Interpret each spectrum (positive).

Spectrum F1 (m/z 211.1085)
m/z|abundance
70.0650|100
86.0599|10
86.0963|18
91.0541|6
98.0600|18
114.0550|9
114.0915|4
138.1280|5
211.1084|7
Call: Ion C10H15N2O3+, likely [M+H]+ of C10H14N2O3; structure open. Likely class: Carboxylic acids and derivatives. Eluted at 35 s.
Peaks:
- 211.1084 C10H15N2O3+ precursor
- 114.0915 C6H12NO+ (loss of C4H3NO2)
- 114.0550 C5H8NO2+ (loss of C5H7NO)
- 98.0600 C5H8NO+
- 91.0541 C7H7+
- 86.0963 C5H12N+
- 86.0599 C4H8NO+
- 70.0650 C4H8N+
Ranked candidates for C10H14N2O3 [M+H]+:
- 0.35 Cyclic-Pro-hyp, O=C1C2CC(O)CN2C(=O)C2CCCN12
- 0.65 none of these

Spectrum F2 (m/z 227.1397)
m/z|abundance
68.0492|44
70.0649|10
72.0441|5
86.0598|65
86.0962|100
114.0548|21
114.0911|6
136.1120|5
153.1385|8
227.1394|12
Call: Formula C11H18N2O3, ion [M+H]+. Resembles cyclo(L-Leu-L-4-Hyp) (C1C(O)CN2C(=O)C(CC(C)C)NC(=O)C12) but not peak for peak; possibly an isomer. Compound class: Organic acids and derivatives > Carboxylic acids and derivatives. Eluted at 37 s.
Peaks:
- 227.1394 C11H19N2O3+ precursor
- 153.1385 C9H17N2+ (loss of C2H2O3)
- 136.1120 C9H14N+ (loss of C2H5NO3)
- 114.0911 C6H12NO+
- 114.0548 C5H8NO2+
- 86.0962 C5H12N+
- 86.0598 C4H8NO+
- 72.0441 C3H6NO+
- 70.0649 C4H8N+
- 68.0492 C4H6N+

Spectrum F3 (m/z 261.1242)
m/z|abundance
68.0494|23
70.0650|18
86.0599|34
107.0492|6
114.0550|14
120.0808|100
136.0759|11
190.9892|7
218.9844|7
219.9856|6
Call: Ion C14H17N2O3+, likely [M+H]+ of C14H16N2O3; structure open. Likely class: Carboxylic acids and derivatives. Eluted at 41 s.
Peaks:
- 136.0759 C8H10NO+
- 120.0808 C8H10N+
- 114.0550 C5H8NO2+
- 107.0492 C7H7O+
- 86.0599 C4H8NO+
- 70.0650 C4H8N+
- 68.0494 C4H6N+
Ranked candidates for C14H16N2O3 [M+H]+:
- 0.30 cyclo(Phe-4-Hyp), O=C1C(Cc2ccccc2)N=C(O)C2CC(O)CN12
- 0.27 cyclo(tyrosyl-prolyl), O=C1NC(Cc2ccc(O)cc2)C(=O)N2CCCC12
- 0.09 cyclo(-L-Phe-D-6-Hyp), O=C1C(Cc2ccccc2)N=C(O)C2(O)CCCN12
- 0.03 O=C1NC(Cc2ccccc2)C(=O)N2CCC(O)C12
- 0.31 none of these

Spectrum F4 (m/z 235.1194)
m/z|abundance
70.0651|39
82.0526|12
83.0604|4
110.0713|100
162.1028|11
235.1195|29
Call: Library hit: Cyclo(his-pro); C11H14N4O2; [M+H]+; O=C1NC(Cc2cnc[nH]2)C(=O)N2CCCC12. (Organic acids and derivatives > Carboxylic acids and derivatives). Eluted at 54 s.
Peaks:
- 235.1195 C11H15N4O2+ precursor
- 162.1028 C9H12N3+ (loss of C2H3NO2)
- 110.0713 C5H8N3+
- 83.0604 C4H7N2+
- 70.0651 C4H8N+

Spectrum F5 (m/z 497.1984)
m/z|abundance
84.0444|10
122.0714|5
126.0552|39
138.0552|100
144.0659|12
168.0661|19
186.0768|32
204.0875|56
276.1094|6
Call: Putatively (NAG)(NAM)-None (C19H32N2O13, [M+H]+): CC(=O)NC1C(OC2C(CO)OC(O)C(NC(C)=O)C2OC(C)C(=O)O)OC(CO)C(O)C1O. Belongs to Organic oxygen compounds > Organooxygen compounds. Eluted at 69 s.
Peaks:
- 204.0875 C8H14NO5+ HexNAc oxonium
- 186.0768 C8H12NO4+
- 168.0661 C8H10NO3+
- 144.0659 C6H10NO3+
- 138.0552 C7H8NO2+
- 126.0552 C6H8NO2+
- 84.0444 C4H6NO+

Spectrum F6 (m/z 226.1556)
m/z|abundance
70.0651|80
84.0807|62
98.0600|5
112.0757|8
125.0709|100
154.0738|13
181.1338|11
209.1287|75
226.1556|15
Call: Ion formula C11H20N3O2+; adduct and structure open. Likely class: Carboxylic acids and derivatives. Eluted at 71 s.
Peaks:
- 226.1556 C11H20N3O2+ precursor
- 209.1287 C11H17N2O2+ (loss of NH3)
- 181.1338 C10H17N2O+ (loss of CH3NO)
- 154.0738 C7H10N2O2+•
- 125.0709 C6H9N2O+
- 112.0757 C6H10NO+
- 98.0600 C5H8NO+
- 84.0807 C5H10N+
- 70.0651 C4H8N+

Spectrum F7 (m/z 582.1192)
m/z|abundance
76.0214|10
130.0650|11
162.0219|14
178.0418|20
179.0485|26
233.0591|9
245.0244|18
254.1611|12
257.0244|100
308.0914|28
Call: Unknown. Eluted at 77 s.

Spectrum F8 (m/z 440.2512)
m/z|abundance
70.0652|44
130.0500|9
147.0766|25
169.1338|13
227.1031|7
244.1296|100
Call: Ion C20H34N5O6+, likely [M+H]+ of C20H33N5O6; structure open. Likely class: Polypeptides. Eluted at 104 s.
Peaks:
- 244.1296 C10H18N3O4+
- 227.1031 C10H15N2O4+
- 169.1338 C9H17N2O+
- 147.0766 C5H11N2O3+
- 130.0500 C5H8NO3+
- 70.0652 C4H8N+
Ranked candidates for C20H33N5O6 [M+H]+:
- 0.22 CC(C)C(NC(=O)C1CCCN1)C(=O)N1CCCC1C(=O)NC(CCC(N)=O)C(=O)O (in silico)
- 0.78 none of these

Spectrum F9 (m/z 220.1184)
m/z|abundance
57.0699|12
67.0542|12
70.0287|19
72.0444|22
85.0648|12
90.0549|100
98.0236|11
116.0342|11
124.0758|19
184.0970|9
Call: Neutral formula C9H17NO5 ([M+H]+); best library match pantothenic acid, SMILES CC(C)(CO)C(O)C(=O)NCCC(=O)O. Regioisomers cannot be ruled out by MS2. (Organooxygen compounds). Eluted at 117 s.
Peaks:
- 184.0970 C9H14NO3+ (loss of 2 H2O)
- 124.0758 C7H10NO+ (loss of C2H8O4)
- 116.0342 C4H6NO3+ (piece *C(=O)NCCC(=O)O)
- 98.0236 C4H4NO2+
- 90.0549 C3H8NO2+
- 85.0648 C5H9O+
- 72.0444 C3H6NO+
- 70.0287 C3H4NO+
- 67.0542 C5H7+
- 57.0699 C4H9+

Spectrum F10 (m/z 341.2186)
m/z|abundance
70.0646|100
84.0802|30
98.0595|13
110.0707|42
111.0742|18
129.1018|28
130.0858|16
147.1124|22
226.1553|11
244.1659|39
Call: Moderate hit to prolylprolyllysine, NCCCCC(NC(=O)C1CCCN1C(=O)C1CCCN1)C(=O)O; C16H28N4O4 as [M+H]+. The formula is firmer than the structure. Belongs to Polypeptides. Eluted at 121 s.
Peaks:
- 244.1659 C11H22N3O3+ (loss of C5H7NO)
- 226.1553 C11H20N3O2+
- 147.1124 C6H15N2O2+
- 130.0858 C6H12NO2+
- 129.1018 C6H13N2O+
- 110.0707 C5H8N3+
- 98.0595 C5H8NO+
- 84.0802 C5H10N+
- 70.0646 C4H8N+

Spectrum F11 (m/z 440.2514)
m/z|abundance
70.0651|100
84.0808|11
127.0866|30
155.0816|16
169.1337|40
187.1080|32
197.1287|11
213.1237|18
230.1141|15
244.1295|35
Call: Ion C20H34N5O6+, likely [M+H]+ of C20H33N5O6; structure open. Likely class: Polypeptides. Eluted at 130 s.
Peaks:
- 244.1295 C10H18N3O4+
- 230.1141 C9H16N3O4+
- 213.1237 C10H17N2O3+
- 197.1287 C10H17N2O2+
- 187.1080 C8H15N2O3+
- 169.1337 C9H17N2O+
- 155.0816 C7H11N2O2+
- 127.0866 C6H11N2O+
- 84.0808 C5H10N+
- 70.0651 C4H8N+
Ranked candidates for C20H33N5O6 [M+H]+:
- 0.20 CC(NC(=O)C1CCCN1C(=O)CNC(=O)C(NC(=O)C1CCCN1)C(C)C)C(=O)O (in silico)
- 0.80 none of these

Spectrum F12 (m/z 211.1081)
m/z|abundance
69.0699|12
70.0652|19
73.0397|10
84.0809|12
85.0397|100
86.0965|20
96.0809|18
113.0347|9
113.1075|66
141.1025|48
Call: Ion formula C10H15N2O3+; adduct and structure open. Likely class: Carboxylic acids and derivatives. Eluted at 131 s.
Peaks:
- 141.1025 C7H13N2O+ (loss of C3H2O2)
- 113.1075 C6H13N2+ (loss of C4H2O3)
- 113.0347 C4H5N2O2+ (loss of C6H10O)
- 96.0809 C6H10N+
- 86.0965 C5H12N+
- 85.0397 C3H5N2O+
- 84.0809 C5H10N+
- 73.0397 C2H5N2O+
- 70.0652 C4H8N+
- 69.0699 C5H9+
Ranked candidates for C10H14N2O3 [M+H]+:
- 0.16 1-acetyl-3-(2-methylpropylidene)piperazine-2,5-dione, CC(=O)N1CC(=O)NC(=CC(C)C)C1=O
- 0.84 none of these

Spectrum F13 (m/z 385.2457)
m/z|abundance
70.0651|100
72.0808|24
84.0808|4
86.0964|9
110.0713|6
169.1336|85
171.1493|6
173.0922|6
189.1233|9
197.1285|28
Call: Ion C18H33N4O5+, likely [M+H]+ of C18H32N4O5; structure open. Likely class: Polypeptides. Eluted at 149 s.
Peaks:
- 197.1285 C10H17N2O2+
- 189.1233 C8H17N2O3+
- 173.0922 C7H13N2O3+
- 171.1493 C9H19N2O+
- 169.1336 C9H17N2O+
- 110.0713 C5H8N3+
- 86.0964 C5H12N+
- 84.0808 C5H10N+
- 72.0808 C4H10N+
- 70.0651 C4H8N+

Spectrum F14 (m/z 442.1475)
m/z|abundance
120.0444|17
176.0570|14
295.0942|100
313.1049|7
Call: C19H19N7O6, seen as [M+H]+; assigned to folic acid, Nc1nc(=O)c2nc(CNc3ccc(C(=O)NC(CCC(=O)O)C(=O)O)cc3)cnc2[nH]1. Likely class: Carboxylic acids and derivatives. Eluted at 151 s.
Peaks:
- 313.1049 C14H13N6O3+
- 295.0942 C14H11N6O2+ (piece *C(=O)c1ccc(NCc2cnc3[nH]c(N)nc(=O)c3n2)cc1)
- 176.0570 C7H6N5O+ (piece *Cc1cnc2[nH]c(N)nc(=O)c2n1)
- 120.0444 C7H6NO+
Ranked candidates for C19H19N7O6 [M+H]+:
- 0.98 folic acid, Nc1nc(=O)c2nc(CNc3ccc(C(=O)NC(CCC(=O)O)C(=O)O)cc3)cnc2[nH]1
- 0.02 none of these

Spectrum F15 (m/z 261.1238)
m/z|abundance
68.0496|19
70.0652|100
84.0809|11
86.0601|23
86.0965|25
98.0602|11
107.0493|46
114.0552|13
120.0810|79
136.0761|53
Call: Ion formula C14H17N2O3+; adduct and structure open. Likely class: Carboxylic acids and derivatives. Eluted at 161 s.
Peaks:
- 136.0761 C8H10NO+
- 120.0810 C8H10N+
- 114.0552 C5H8NO2+
- 107.0493 C7H7O+
- 98.0602 C5H8NO+
- 86.0965 C5H12N+
- 86.0601 C4H8NO+
- 84.0809 C5H10N+
- 70.0652 C4H8N+
- 68.0496 C4H6N+

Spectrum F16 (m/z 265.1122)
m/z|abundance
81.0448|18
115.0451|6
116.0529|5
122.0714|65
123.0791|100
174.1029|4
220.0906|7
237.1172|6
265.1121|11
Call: Ion formula C12H17N4OS+; adduct and structure open. Likely class: Diazines. Eluted at 166 s.
Peaks:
- 265.1121 C12H17N4OS+ precursor
- 237.1172 C11H17N4S+ (loss of CO)
- 220.0906 C11H14N3S+ (loss of CH3NO)
- 174.1029 C10H12N3+ (loss of C2H5NOS)
- 123.0791 C6H9N3+•
- 122.0714 C6H8N3+
- 116.0529 C5H10NS+
- 81.0448 C4H5N2+

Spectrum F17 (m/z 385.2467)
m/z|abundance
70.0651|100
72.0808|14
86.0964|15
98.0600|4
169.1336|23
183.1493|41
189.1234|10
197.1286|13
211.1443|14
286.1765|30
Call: Ion C18H33N4O5+, likely [M+H]+ of C18H32N4O5; structure open. Likely class: Polypeptides. Eluted at 174 s.
Peaks:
- 286.1765 C13H24N3O4+ (loss of C5H9NO)
- 211.1443 C11H19N2O2+
- 197.1286 C10H17N2O2+
- 189.1234 C8H17N2O3+
- 183.1493 C10H19N2O+
- 169.1336 C9H17N2O+
- 98.0600 C5H8NO+
- 86.0964 C5H12N+
- 72.0808 C4H10N+
- 70.0651 C4H8N+
Ranked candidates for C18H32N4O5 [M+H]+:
- 0.14 CC(C)CC(NC(=O)C1CCCN1C(=O)C(N)C(C)C)C(=O)NCC(=O)O (in silico)
- 0.05 CCC(C)C(NC(=O)C1CCCN1C(=O)C(N)C(C)C)C(=O)NCC(=O)O (in silico)
- 0.81 none of these

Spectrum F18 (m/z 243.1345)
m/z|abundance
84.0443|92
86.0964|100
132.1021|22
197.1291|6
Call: Ion formula C11H19N2O4+; adduct and structure open. Likely class: Carboxylic acids and derivatives. Eluted at 216 s.
Peaks:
- 197.1291 C10H17N2O2+ (loss of CH2O2)
- 132.1021 C6H14NO2+
- 86.0964 C5H12N+
- 84.0443 C4H6NO+

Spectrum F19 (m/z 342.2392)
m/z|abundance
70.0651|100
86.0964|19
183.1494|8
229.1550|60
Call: Putatively diprotin A (C17H31N3O4, [M+H]+): CCC(C)C(N)C(=O)N1CCCC1C(=O)NC(C(=O)O)C(C)CC Isomers are not excluded. Compound class: Carboxylic acids and derivatives. Eluted at 227 s.
Peaks:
- 229.1550 C11H21N2O3+
- 183.1494 C10H19N2O+
- 86.0964 C5H12N+
- 70.0651 C4H8N+

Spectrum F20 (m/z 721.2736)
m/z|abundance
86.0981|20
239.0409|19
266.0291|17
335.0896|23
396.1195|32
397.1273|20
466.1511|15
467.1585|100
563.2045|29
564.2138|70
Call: No annotation. Eluted at 253 s.

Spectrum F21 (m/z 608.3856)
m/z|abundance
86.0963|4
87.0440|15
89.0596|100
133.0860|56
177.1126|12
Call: [M+NH4]+ of C26H54O14. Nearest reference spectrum HO-PEG13-OH, OCCOCCOCCOCCOCCOCCOCCOCCOCCOCCOCCOCCOCCO; the fit is partial, so an isomer is as likely. Eluted at 258 s.
Peaks:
- 177.1126 C8H17O4+
- 89.0596 C4H9O2+
- 87.0440 C4H7O2+

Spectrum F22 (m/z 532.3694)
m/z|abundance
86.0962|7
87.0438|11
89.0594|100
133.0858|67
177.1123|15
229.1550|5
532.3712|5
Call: Ion C24H54NO11+, likely [M+NH4]+ of C24H50O11; structure open. Likely class: Organooxygen compounds. Eluted at 275 s.
Peaks:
- 532.3712 C24H54NO11+ precursor
- 177.1123 C8H17O4+
- 89.0594 C4H9O2+
- 87.0438 C4H7O2+
Ranked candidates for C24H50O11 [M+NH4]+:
- 0.08 CC(CO)OCC(C)OCC(C)OCC(C)OCCOCCOCCOCCOCCOCCO (in silico)
- 0.08 CCCCOCCOCCOCCOCCOCCOCCOCCOCCOCCOCCO
- 0.04 CCC(C)OCCOCCOCCOCCOCCOCCOCCOCCOCCOCCO
- 0.80 none of these

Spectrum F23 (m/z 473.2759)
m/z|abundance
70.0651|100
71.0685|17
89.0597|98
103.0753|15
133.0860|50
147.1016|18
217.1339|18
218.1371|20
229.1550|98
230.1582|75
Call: Ion formula C25H37N4O5+; adduct and structure open. Likely class: Polypeptides. Eluted at 290 s.
Peaks:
- 229.1550 C11H21N2O3+
- 217.1339 C13H17N2O+
- 147.1016 C7H15O3+
- 103.0753 C5H11O2+
- 70.0651 C4H8N+

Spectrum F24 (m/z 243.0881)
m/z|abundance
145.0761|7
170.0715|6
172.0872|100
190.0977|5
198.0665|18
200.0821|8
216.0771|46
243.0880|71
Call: C12H10N4O2, seen as [M+H]+. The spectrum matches lumichrome, Cc1cc2nc3nc(O)nc(O)c3nc2cc1C (MSI level 2). Compound class: Organoheterocyclic compounds > Pteridines and derivatives. Eluted at 295 s.
Peaks:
- 243.0880 C12H11N4O2+ precursor
- 216.0771 C11H10N3O2+ (loss of HCN)
- 200.0821 C11H10N3O+ (loss of HNCO)
- 198.0665 C11H8N3O+ (loss of CH3NO)
- 172.0872 C10H10N3+ (loss of C2HNO2)
- 170.0715 C10H8N3+ (loss of C2H3NO2)
- 145.0761 C9H9N2+ (loss of C3H2N2O2)

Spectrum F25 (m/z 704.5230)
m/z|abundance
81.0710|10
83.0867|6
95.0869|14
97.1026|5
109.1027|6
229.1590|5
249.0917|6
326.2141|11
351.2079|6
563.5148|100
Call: Ion formula C38H75NO8P+; adduct and structure open. Likely class: Glycerophospholipids. Eluted at 305 s.
Peaks:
- 563.5148 C33H72O4P+
- 351.2079 C20H32O3P+
- 249.0917 C17H13O2+
- 229.1590 C16H21O+

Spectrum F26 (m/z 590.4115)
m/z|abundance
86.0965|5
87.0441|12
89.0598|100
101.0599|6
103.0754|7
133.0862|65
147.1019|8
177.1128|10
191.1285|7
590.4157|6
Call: Ion C27H60NO12+, likely [M+NH4]+ of C27H56O12; structure open. Likely class: Organooxygen compounds. Eluted at 310 s.
Peaks:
- 590.4157 C27H60NO12+ precursor
- 191.1285 C9H19O4+
- 177.1128 C8H17O4+
- 147.1019 C7H15O3+
- 103.0754 C5H11O2+
- 101.0599 C5H9O2+
- 89.0598 C4H9O2+
- 87.0441 C4H7O2+

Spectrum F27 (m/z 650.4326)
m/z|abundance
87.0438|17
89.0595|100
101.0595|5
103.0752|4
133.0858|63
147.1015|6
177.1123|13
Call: Ion C29H64NO14+, likely [M+NH4]+ of C29H60O14; structure open. Likely class: Organooxygen compounds. Eluted at 325 s.
Peaks:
- 177.1123 C8H17O4+
- 147.1015 C7H15O3+
- 103.0752 C5H11O2+
- 101.0595 C5H9O2+
- 89.0595 C4H9O2+
- 87.0438 C4H7O2+

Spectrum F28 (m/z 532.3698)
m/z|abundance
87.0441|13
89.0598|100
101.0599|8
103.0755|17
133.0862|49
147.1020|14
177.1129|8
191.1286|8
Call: Ion C24H54NO11+, likely [M+NH4]+ of C24H50O11; structure open. Likely class: Organooxygen compounds. Eluted at 326 s.
Peaks:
- 191.1286 C9H19O4+
- 177.1129 C8H17O4+
- 147.1020 C7H15O3+
- 103.0755 C5H11O2+
- 101.0599 C5H9O2+
- 89.0598 C4H9O2+
- 87.0441 C4H7O2+
Ranked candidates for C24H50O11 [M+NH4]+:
- 0.11 COCCOCCOCCOCCOCCOCCOCCOCCOCCOCCOC(C)C
- 0.89 none of these

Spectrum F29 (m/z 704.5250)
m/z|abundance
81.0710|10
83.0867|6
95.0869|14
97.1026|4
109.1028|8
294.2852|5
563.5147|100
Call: Ion formula C38H75NO8P+; adduct and structure open. Likely class: Glycerophospholipids. Eluted at 335 s.
Peaks:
- 563.5147 C33H72O4P+

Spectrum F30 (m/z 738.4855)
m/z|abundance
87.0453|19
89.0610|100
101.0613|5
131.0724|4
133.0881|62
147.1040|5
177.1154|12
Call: No annotation. Eluted at 337 s.

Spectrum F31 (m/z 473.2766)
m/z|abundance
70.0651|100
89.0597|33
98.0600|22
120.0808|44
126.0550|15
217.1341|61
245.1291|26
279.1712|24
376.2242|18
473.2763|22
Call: Ion C25H37N4O5+, likely [M+H]+ of C25H36N4O5; structure open. Likely class: Polypeptides. Eluted at 339 s.
Peaks:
- 473.2763 C25H37N4O5+ precursor
- 376.2242 C20H30N3O4+ (loss of C5H7NO)
- 279.1712 C15H23N2O3+
- 245.1291 C14H17N2O2+
- 217.1341 C13H17N2O+
- 126.0550 C6H8NO2+
- 120.0808 C8H10N+
- 98.0600 C5H8NO+
- 70.0651 C4H8N+
Ranked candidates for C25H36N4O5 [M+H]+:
- 0.16 CC(C)CC(NC(=O)C(Cc1ccccc1)NC(=O)C1CCCN1C(=O)C1CCCN1)C(=O)O (in silico)
- 0.07 CCC(C)C(NC(=O)C(Cc1ccccc1)NC(=O)C1CCCN1C(=O)C1CCCN1)C(=O)O (in silico)
- 0.77 none of these

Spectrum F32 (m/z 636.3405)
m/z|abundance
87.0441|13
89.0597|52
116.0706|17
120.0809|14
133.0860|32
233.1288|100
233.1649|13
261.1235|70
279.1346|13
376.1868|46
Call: Ion C34H46N5O7+, likely [M+H]+ of C34H45N5O7; structure open. Eluted at 342 s.
Peaks:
- 376.1868 C19H26N3O5+
- 279.1346 C14H19N2O4+
- 261.1235 C14H17N2O3+
- 233.1649 C14H21N2O+
- 233.1288 C13H17N2O2+
- 120.0809 C8H10N+
- 116.0706 C5H10NO2+
- 87.0441 C4H7O2+

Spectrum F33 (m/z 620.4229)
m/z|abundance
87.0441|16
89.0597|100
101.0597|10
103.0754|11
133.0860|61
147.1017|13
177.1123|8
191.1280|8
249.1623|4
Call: Ion C28H62NO13+, likely [M+NH4]+ of C28H58O13; structure open. Likely class: Organooxygen compounds. Eluted at 343 s.
Peaks:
- 191.1280 C9H19O4+
- 177.1123 C8H17O4+
- 147.1017 C7H15O3+
- 103.0754 C5H11O2+
- 101.0597 C5H9O2+
- 89.0597 C4H9O2+
- 87.0441 C4H7O2+

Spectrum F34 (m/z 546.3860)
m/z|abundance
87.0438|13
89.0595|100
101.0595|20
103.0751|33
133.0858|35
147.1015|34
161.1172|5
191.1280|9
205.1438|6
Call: Ion C25H56NO11+, likely [M+NH4]+ of C25H52O11; structure open. Likely class: Organooxygen compounds. Eluted at 360 s.
Peaks:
- 205.1438 C10H21O4+
- 191.1280 C9H19O4+
- 161.1172 C8H17O3+
- 147.1015 C7H15O3+
- 103.0751 C5H11O2+
- 101.0595 C5H9O2+
- 89.0595 C4H9O2+
- 87.0438 C4H7O2+

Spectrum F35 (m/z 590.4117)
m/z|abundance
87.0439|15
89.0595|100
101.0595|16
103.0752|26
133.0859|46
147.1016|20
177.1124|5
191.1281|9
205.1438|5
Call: Ion C27H60NO12+, likely [M+NH4]+ of C27H56O12; structure open. Likely class: Organooxygen compounds. Eluted at 362 s.
Peaks:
- 205.1438 C10H21O4+
- 191.1281 C9H19O4+
- 177.1124 C8H17O4+
- 147.1016 C7H15O3+
- 103.0752 C5H11O2+
- 101.0595 C5H9O2+
- 89.0595 C4H9O2+
- 87.0439 C4H7O2+

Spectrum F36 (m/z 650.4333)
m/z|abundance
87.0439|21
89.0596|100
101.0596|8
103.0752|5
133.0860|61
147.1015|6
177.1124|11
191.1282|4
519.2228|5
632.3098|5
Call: Ion C29H64NO14+, likely [M+NH4]+ of C29H60O14; structure open. Likely class: Organooxygen compounds. Eluted at 368 s.
Peaks:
- 191.1282 C9H19O4+
- 177.1124 C8H17O4+
- 147.1015 C7H15O3+
- 103.0752 C5H11O2+
- 101.0596 C5H9O2+
- 89.0596 C4H9O2+
- 87.0439 C4H7O2+

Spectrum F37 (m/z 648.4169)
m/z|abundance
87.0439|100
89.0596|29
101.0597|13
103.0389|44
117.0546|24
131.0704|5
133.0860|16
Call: Ion C29H62NO14+, likely [M+NH4]+ of C29H58O14; structure open. Likely class: Carboxylic acids and derivatives. Eluted at 377 s.
Peaks:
- 131.0704 C6H11O3+
- 117.0546 C5H9O3+
- 103.0389 C4H7O3+
- 101.0597 C5H9O2+
- 89.0596 C4H9O2+
- 87.0439 C4H7O2+
Ranked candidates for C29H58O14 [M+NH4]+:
- 0.18 COCCOCCOCCOCCOCCOCCOCCOCCOCCOCCOCCOCC(=O)OC(C)(C)C
- 0.10 COC(=O)CCOCCOCCOCCOCCOCCOCCOCCOCCOCCOCCOCCOC(C)C
- 0.72 none of these

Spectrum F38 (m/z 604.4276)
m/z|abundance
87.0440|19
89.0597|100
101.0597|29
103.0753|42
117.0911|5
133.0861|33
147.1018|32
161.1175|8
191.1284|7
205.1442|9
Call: Ion C28H62NO12+, likely [M+NH4]+ of C28H58O12; structure open. Likely class: Organooxygen compounds. Eluted at 391 s.
Peaks:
- 205.1442 C10H21O4+
- 191.1284 C9H19O4+
- 161.1175 C8H17O3+
- 147.1018 C7H15O3+
- 117.0911 C6H13O2+
- 103.0753 C5H11O2+
- 101.0597 C5H9O2+
- 89.0597 C4H9O2+
- 87.0440 C4H7O2+

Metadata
Source: Escherichia coli
MS platform: Orbitrap ID-X
Preparation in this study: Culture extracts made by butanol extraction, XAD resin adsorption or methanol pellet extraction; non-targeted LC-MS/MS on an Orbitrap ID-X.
Sample metadata: extract: XAD resin; method: Orbitrap ID-X LC-MS/MS
Title: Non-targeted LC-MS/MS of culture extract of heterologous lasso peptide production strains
Keywords: Lasso Peptides, Heterologous Production, Natural Products
Accession: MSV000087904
